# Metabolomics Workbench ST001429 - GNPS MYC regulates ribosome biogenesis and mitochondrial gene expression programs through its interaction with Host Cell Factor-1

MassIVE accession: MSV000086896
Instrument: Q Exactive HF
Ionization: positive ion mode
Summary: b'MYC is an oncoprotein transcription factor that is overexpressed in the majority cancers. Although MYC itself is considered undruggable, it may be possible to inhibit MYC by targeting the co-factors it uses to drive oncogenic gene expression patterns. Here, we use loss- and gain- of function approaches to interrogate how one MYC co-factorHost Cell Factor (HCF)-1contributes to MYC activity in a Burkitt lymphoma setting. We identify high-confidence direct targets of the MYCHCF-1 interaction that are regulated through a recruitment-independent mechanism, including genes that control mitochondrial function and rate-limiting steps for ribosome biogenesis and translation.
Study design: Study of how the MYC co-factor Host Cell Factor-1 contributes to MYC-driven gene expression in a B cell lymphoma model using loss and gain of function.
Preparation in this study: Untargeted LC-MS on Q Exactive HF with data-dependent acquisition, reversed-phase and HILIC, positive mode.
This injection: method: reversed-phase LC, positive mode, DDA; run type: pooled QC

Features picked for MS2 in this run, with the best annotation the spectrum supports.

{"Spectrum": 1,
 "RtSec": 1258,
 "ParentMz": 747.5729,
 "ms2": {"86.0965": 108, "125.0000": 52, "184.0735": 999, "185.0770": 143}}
Not annotated.

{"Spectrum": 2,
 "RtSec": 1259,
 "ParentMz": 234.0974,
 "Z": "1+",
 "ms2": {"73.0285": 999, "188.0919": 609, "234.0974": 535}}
Ion formula C9H16NO6+; adduct and structure open. Likely class: Carboxylic acids and derivatives.
Structure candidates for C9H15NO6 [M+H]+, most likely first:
  2-[bis(2-formyloxyethyl)amino]ethyl formate, O=COCCN(CCOC=O)CCOC=O (0.42)
  3-[bis(2-formyloxyethyl)amino]propanoic acid, O=COCCN(CCOC=O)CCC(=O)O (0.05)
  3-[bis(2-carboxyethyl)amino]propanoic acid, O=C(O)CCN(CCC(=O)O)CCC(=O)O (0.04)
  other (0.49)
Assigned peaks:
  234.0974: C9H16NO6+ (precursor)
  188.0919: C8H14NO4+ loss of CH2O2
  73.0285: C3H5O2+ loss of C6H11NO4

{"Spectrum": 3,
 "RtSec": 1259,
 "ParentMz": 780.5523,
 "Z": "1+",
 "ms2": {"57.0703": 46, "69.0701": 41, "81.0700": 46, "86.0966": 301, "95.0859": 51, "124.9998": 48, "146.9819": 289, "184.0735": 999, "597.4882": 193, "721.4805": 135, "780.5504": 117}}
Ion formula C42H80NNaO8P+; adduct and structure open.
Assigned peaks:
  780.5504: C42H80NNaO8P+ (precursor)
  721.4805: C39H71NaO8P+ loss of C3H9N
  597.4882: C39H65O4+ loss of C3H15NNaO4P
  146.9819: C2H5NaO4P+
  95.0859: C7H11+
  86.0966: C5H12N+
  81.0700: C6H9+
  69.0701: C5H9+
  57.0703: C4H9+

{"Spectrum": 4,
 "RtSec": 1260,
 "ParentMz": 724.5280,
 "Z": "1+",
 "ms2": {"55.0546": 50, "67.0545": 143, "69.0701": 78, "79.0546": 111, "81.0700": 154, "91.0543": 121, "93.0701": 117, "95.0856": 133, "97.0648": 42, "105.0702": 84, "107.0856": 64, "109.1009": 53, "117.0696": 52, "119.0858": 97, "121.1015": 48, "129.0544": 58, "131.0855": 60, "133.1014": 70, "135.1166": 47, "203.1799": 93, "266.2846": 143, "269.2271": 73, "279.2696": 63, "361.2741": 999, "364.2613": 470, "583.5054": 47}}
Ion formula C41H75NO7P+; adduct and structure open. Likely class: Glycerophospholipids.
Assigned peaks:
  364.2613: C18H39NO4P+
  361.2741: C23H37O3+
  269.2271: C20H29+
  266.2846: C18H36N+
  203.1799: C15H23+
  135.1166: C10H15+
  133.1014: C10H13+
  131.0855: C10H11+
  129.0544: C6H9O3+
  121.1015: C9H13+
  119.0858: C9H11+
  117.0696: C9H9+
  109.1009: C8H13+
  107.0856: C8H11+
  105.0702: C8H9+
  97.0648: C6H9O+
  95.0856: C7H11+
  93.0701: C7H9+
  91.0543: C7H7+
  81.0700: C6H9+
  79.0546: C6H7+
  69.0701: C5H9+
  67.0545: C5H7+
  55.0546: C4H7+

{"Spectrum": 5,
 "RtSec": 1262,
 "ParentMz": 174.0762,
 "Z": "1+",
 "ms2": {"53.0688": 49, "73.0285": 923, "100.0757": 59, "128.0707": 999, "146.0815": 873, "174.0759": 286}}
Ion formula C7H12NO4+; adduct and structure open.
Assigned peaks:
  174.0759: C7H12NO4+ (precursor)
  146.0815: C6H12NO3+ loss of CO
  128.0707: C6H10NO2+ loss of CH2O2
  100.0757: C5H10NO+ loss of C2H2O3
  73.0285: C3H5O2+ loss of C4H7NO2

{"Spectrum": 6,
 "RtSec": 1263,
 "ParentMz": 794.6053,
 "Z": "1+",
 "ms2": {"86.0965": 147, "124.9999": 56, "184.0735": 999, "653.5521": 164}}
Lipid PC O-38:5 (C46H84NO7P, [M+H]+); chains and positions are not fixed.
Assigned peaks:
  653.5521: C43H73O4+ loss of C3H12NO3P
  184.0735: C5H15NO4P+
  124.9999: C2H6O4P+
  86.0965: C5H12N+

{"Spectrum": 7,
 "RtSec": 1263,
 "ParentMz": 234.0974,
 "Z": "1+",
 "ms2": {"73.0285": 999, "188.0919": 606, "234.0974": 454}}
Ion formula C9H16NO6+; adduct and structure open.
Structure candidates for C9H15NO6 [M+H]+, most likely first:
  2-[bis(2-formyloxyethyl)amino]ethyl formate, O=COCCN(CCOC=O)CCOC=O (0.42)
  3-[bis(2-formyloxyethyl)amino]propanoic acid, O=COCCN(CCOC=O)CCC(=O)O (0.05)
  3-[bis(2-carboxyethyl)amino]propanoic acid, O=C(O)CCN(CCC(=O)O)CCC(=O)O (0.04)
  other (0.49)
Assigned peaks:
  234.0974: C9H16NO6+ (precursor)
  188.0919: C8H14NO4+ loss of CH2O2
  73.0285: C3H5O2+ loss of C6H11NO4

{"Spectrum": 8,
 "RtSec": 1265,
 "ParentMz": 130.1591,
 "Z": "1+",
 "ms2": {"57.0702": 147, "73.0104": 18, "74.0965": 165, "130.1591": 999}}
Ion formula C8H20N+; adduct and structure open.
Assigned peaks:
  130.1591: C8H20N+ (precursor)
  74.0965: C4H12N+ loss of C4H8
  57.0702: C4H9+ loss of C4H11N
